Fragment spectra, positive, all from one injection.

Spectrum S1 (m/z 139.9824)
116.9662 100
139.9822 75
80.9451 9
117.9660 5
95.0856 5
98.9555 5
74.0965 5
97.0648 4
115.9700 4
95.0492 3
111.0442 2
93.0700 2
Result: Not annotated. Retention time: 1.1 min.

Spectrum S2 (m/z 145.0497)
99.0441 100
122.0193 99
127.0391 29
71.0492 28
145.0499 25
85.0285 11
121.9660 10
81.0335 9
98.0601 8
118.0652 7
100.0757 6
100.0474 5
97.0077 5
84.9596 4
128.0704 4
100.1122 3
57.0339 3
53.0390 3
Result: Ion formula C6H9O4+; adduct and structure open. (p = 0.99). Retention time: 1.1 min.

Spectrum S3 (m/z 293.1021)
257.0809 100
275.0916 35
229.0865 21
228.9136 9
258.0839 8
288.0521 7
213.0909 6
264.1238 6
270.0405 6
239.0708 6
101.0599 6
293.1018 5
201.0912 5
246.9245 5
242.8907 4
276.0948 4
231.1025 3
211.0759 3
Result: Assigned ions: 275.0916 C15H15O5+, 257.0809 C15H13O4+, 229.0865 C14H13O3+. Formula C15H16O6, ion [M+H]+. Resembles Altenuene (COc1cc(O)c2c(c1)C1=CC(O)C(O)CC1(C)OC2=O) but not peak for peak; possibly an isomer. Class: Organoheterocyclic compounds > Benzopyrans. Retention time: 1.2 min.

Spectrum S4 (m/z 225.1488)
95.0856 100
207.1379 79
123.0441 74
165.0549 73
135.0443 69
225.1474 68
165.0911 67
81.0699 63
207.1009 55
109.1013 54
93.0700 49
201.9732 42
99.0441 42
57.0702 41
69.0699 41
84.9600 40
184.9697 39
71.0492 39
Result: Ion formula C13H21O3+; adduct and structure open. (p = 1.00). Retention time: 1.2 min.

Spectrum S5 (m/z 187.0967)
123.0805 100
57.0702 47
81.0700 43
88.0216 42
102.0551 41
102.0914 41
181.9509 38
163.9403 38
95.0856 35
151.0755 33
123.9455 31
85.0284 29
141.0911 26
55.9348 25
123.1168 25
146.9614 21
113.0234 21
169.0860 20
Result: Ion formula C9H15O4+; adduct and structure open. (p = 0.97). Retention time: 1.3 min.
Ranked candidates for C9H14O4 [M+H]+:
  1,1-Cyclopentanediacetic acid, O=C(O)CC1(CC(=O)O)CCCC1: 0.05
  5-(2-Methylpropyl)tetrahydro-2-oxo-3-furancarboxylic acid, CC(C)CC1CC(C(=O)O)C(=O)O1: 0.04
  CCC1(O)CC2CC(=O)OC2C1O: 0.03
  other: 0.88

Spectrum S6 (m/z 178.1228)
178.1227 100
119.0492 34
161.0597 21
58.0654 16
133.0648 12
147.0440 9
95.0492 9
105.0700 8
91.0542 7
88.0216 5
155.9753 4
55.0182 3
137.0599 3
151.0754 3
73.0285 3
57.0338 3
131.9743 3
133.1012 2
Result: Ion formula C11H16NO+; adduct and structure open. Possibly formed in the source. (p = 0.96). Retention time: 1.3 min.

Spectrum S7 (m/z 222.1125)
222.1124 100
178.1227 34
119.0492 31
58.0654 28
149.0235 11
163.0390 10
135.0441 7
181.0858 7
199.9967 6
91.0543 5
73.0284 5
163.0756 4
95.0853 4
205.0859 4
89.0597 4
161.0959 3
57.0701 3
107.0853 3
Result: Ion formula C12H16NO3+; adduct and structure open. (p = 1.00). Retention time: 1.3 min.

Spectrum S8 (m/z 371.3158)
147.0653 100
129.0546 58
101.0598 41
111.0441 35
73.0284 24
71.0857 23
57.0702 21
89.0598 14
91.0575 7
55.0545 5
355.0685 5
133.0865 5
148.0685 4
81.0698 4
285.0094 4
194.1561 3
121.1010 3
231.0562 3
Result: Formula C22H42O4, ion [M+H]+. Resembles Di(2-ethylhexyl) adipate (CCCCC(CC)COC(=O)CCCCC(=O)OCC(CC)CCCC) but not peak for peak; possibly an isomer. Class: Fatty Acyls. Retention time: 1.3 min.

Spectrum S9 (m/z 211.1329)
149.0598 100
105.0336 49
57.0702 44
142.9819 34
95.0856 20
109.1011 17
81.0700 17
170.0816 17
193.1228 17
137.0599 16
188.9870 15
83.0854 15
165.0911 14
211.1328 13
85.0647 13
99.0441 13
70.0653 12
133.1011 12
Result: Assigned ions: 149.0598 C9H9O2+, 105.0336 C7H5O+, 95.0856 C7H11+, 57.0702 C4H9+. Precursor ion composition C12H19O3+; no structure assigned. Retention time: 1.4 min.

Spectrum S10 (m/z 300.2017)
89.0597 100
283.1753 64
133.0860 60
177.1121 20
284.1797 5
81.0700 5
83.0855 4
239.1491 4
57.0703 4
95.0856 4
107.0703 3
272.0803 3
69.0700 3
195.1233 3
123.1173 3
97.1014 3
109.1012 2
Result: C12H26O7, seen as [M+NH4]+; assigned to Hexaethylene glycol, OCCOCCOCCOCCOCCOCCO. Class: Organooxygen compounds. (p = 0.93). Retention time: 1.5 min.
Ranked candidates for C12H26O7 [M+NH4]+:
  Hexaethylene glycol, OCCOCCOCCOCCOCCOCCO: 0.93
  other: 0.07

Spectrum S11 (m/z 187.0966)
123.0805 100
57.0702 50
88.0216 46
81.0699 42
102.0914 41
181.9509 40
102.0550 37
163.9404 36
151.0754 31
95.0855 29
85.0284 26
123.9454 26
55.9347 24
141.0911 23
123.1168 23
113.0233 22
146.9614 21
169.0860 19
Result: Assigned ions: 151.0754 C9H11O2+, 123.0805 C8H11O+, 95.0855 C7H11+, 85.0284 C4H5O2+, 81.0699 C6H9+, 57.0702 C4H9+. Ion formula C9H15O4+; adduct and structure open. (p = 0.99). Retention time: 1.6 min.

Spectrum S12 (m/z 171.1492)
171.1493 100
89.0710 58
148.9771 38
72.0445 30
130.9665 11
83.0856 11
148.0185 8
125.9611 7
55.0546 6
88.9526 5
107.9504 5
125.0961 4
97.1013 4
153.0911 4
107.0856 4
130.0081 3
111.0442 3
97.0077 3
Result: Fragments: 125.0961 C8H13O+, 97.1013 C7H13+, 89.0710 C3H9N2O+, 83.0856 C6H11+, 72.0445 C3H6NO+, 55.0546 C4H7+. Ion formula C9H19N2O+; adduct and structure open. (p = 0.96). Retention time: 1.8 min.
Ranked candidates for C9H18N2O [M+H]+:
  3-Cyclohexyl-1,1-dimethylurea, CN(C)C(=O)NC1CCCCC1: 0.18
  other: 0.82

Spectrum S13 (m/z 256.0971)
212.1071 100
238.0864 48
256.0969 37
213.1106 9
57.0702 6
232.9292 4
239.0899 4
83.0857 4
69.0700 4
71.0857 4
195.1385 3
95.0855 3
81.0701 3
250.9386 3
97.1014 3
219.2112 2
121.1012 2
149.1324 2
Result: C15H14NO3+; most likely C15H13NO3 as [M+H]+. No structure assigned. (p = 0.77). Retention time: 1.9 min.

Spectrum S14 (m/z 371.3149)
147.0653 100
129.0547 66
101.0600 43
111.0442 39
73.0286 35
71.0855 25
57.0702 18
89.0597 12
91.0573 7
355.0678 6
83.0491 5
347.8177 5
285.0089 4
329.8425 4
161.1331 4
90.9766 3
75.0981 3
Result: [M+H]+ of C22H42O4. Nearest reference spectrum Di(2-ethylhexyl) adipate, CCCCC(CC)COC(=O)CCCCC(=O)OCC(CC)CCCC; the fit is partial, so an isomer is as likely. (Fatty Acyls). Retention time: 2.1 min.

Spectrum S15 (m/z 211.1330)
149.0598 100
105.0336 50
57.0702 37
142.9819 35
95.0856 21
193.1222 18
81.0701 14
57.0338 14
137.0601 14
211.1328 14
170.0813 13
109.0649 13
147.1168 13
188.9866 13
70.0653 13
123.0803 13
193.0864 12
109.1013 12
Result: Fragment formulas: 149.0598 C9H9O2+, 105.0336 C7H5O+, 95.0856 C7H11+, 57.0702 C4H9+. Level 4: C12H19O3+. Retention time: 2.3 min.

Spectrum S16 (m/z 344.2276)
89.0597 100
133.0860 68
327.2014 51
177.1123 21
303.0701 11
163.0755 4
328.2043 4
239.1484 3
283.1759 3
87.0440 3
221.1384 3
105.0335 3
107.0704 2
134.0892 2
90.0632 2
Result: Peaks explained: 327.2014 C14H31O8+, 177.1123 C8H17O4+, 133.0860 C6H13O3+, 89.0597 C4H9O2+. C14H30O8, seen as [M+NH4]+; assigned to heptaethylene glycol, OCCOCCOCCOCCOCCOCCOCCO. Class: Organooxygen compounds. (p = 0.96). Retention time: 2.4 min.
Ranked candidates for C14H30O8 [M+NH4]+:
  heptaethylene glycol, OCCOCCOCCOCCOCCOCCOCCO: 0.96
  other: 0.04

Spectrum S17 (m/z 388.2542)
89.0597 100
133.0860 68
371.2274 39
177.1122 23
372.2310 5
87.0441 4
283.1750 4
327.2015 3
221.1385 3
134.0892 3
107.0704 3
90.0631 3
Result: Main product ions: 371.2274 C16H35O9+, 177.1122 C8H17O4+, 133.0860 C6H13O3+, 89.0597 C4H9O2+. C16H34O9, seen as [M+NH4]+; assigned to Octaethylene glycol, OCCOCCOCCOCCOCCOCCOCCOCCO. Class: Organooxygen compounds. (p = 0.91). Retention time: 2.7 min.
Ranked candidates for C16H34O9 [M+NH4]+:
  Octaethylene glycol, OCCOCCOCCOCCOCCOCCOCCOCCO: 0.91
  other: 0.09

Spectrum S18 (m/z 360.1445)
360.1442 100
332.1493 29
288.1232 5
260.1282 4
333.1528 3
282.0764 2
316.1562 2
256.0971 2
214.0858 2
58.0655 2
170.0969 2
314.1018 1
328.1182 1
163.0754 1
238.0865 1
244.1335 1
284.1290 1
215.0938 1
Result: Ion formula C19H22NO6+; adduct and structure open. (p = 0.99). Retention time: 2.7 min.

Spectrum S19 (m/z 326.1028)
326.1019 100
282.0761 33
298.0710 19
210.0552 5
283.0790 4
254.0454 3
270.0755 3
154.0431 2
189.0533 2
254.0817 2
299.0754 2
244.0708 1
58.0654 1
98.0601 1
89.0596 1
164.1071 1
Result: Main product ions: 298.0710 C16H12NO5+, 282.0761 C16H12NO4+. Ion formula C18H16NO5+; adduct and structure open. (p = 0.95). Retention time: 2.8 min.

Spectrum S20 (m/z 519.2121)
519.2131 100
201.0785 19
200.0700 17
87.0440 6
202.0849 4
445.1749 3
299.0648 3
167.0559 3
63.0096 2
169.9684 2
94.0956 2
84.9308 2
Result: Unassigned. Retention time: 2.9 min.

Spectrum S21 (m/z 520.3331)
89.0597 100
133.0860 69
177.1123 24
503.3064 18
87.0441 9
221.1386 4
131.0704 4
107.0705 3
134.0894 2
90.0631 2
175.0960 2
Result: [M+NH4]+ of undecaethylene glycol (C22H46O12); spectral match. OCCOCCOCCOCCOCCOCCOCCOCCOCCOCCOCCO Isomers are not excluded. (Organic oxygen compounds > Organooxygen compounds). Retention time: 3.1 min.

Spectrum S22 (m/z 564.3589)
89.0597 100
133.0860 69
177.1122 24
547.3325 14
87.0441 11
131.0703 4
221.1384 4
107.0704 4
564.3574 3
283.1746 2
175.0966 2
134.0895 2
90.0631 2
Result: Fragments: 133.0860 C6H13O3+, 89.0597 C4H9O2+. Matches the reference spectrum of dodecaethylene glycol. Formula C24H50O13, ion [M+NH4]+, structure OCCOCCOCCOCCOCCOCCOCCOCCOCCOCCOCCOCCO. Belongs to Organooxygen compounds. Retention time: 3.2 min.

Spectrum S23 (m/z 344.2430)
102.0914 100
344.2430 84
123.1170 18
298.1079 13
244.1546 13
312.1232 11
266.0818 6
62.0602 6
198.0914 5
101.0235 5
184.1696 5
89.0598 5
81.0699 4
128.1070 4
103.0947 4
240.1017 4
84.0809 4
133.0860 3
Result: C18H34NO5+; most likely C18H33NO5 as [M+H]+. No structure assigned. Class: Fatty Acyls. (p = 0.95). Retention time: 3.5 min.
Ranked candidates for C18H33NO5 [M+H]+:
  CCCOC(=O)CCC(=O)OC1CC(C)(C)N(CCO)C(C)(C)C1 (in silico): 0.07
  CC(C)OC(=O)CCC(=O)OC1CC(C)(C)N(CCO)C(C)(C)C1 (in silico): 0.04
  other: 0.89

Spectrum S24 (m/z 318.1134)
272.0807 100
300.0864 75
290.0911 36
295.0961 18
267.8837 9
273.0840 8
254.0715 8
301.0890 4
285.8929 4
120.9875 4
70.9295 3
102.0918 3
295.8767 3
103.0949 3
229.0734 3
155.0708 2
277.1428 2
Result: Unassigned. Retention time: 3.6 min.

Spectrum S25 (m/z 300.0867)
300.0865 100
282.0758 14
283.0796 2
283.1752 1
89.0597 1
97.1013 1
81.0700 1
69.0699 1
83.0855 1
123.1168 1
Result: Best ion formula, uncertain: C16H14NO5+. (p = 0.88). Retention time: 3.8 min.

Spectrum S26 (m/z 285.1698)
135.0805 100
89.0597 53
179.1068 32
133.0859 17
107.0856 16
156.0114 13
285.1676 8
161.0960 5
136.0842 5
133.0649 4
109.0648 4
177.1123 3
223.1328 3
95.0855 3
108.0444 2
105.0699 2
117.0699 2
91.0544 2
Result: Assigned ions: 179.1068 C11H15O2+, 135.0805 C9H11O+, 133.0859 C6H13O3+, 107.0856 C8H11+, 89.0597 C4H9O2+. C15H25O5+; most likely C15H24O5 as [M+H]+. No structure assigned. Class: Phenol ethers. (p = 0.99). Retention time: 4.4 min.
Ranked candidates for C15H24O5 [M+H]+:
  CC1=CC2OCCOCCOCCOCCOC2C=C1: 0.14
  2-[2-[2-[2-(3-methylphenoxy)ethoxy]ethoxy]ethoxy]ethanol, Cc1cccc(OCCOCCOCCOCCO)c1: 0.11
  2-[2-[2-[2-(4-methylphenoxy)ethoxy]ethoxy]ethoxy]ethanol, Cc1ccc(OCCOCCOCCOCCO)cc1: 0.11
  other: 0.64

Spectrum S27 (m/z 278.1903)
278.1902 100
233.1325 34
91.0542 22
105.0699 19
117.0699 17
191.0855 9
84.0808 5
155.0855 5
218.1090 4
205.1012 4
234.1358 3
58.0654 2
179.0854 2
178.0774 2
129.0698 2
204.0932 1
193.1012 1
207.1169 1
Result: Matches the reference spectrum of Amitriptyline. Formula C20H23N, ion [M+H]+, structure CN(C)CCC=C1c2ccccc2CCc2ccccc21. Stereochemistry is not determined. Compound class: Dibenzocycloheptenes. Retention time: 4.5 min.

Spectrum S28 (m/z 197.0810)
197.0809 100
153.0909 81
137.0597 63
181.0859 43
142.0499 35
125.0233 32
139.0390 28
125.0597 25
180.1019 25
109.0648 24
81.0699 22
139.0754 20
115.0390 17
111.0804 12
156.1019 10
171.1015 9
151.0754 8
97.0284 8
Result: Ion formula C10H13O4+; adduct and structure open. (p = 0.99). Retention time: 4.9 min.

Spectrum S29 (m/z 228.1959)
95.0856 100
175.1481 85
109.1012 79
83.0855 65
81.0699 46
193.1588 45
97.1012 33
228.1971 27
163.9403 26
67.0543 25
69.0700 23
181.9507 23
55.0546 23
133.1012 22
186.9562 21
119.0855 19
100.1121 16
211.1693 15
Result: Fragment formulas: 175.1481 C13H19+, 109.1012 C8H13+, 95.0856 C7H11+, 83.0855 C6H11+. Ion formula C13H26NO2+; adduct and structure open. Class: Fatty Acyls. (p = 1.00). Retention time: 4.9 min.

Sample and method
Instrument: Q Exactive
Preparation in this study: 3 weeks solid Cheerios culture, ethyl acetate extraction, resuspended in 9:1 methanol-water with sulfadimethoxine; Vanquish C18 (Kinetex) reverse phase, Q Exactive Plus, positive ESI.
This injection: extract: ethyl acetate; method: C18 reverse phase, positive ESI, Q Exactive; run type: standard
Project: Chemical and Genetic Fungal Diversity
Accession: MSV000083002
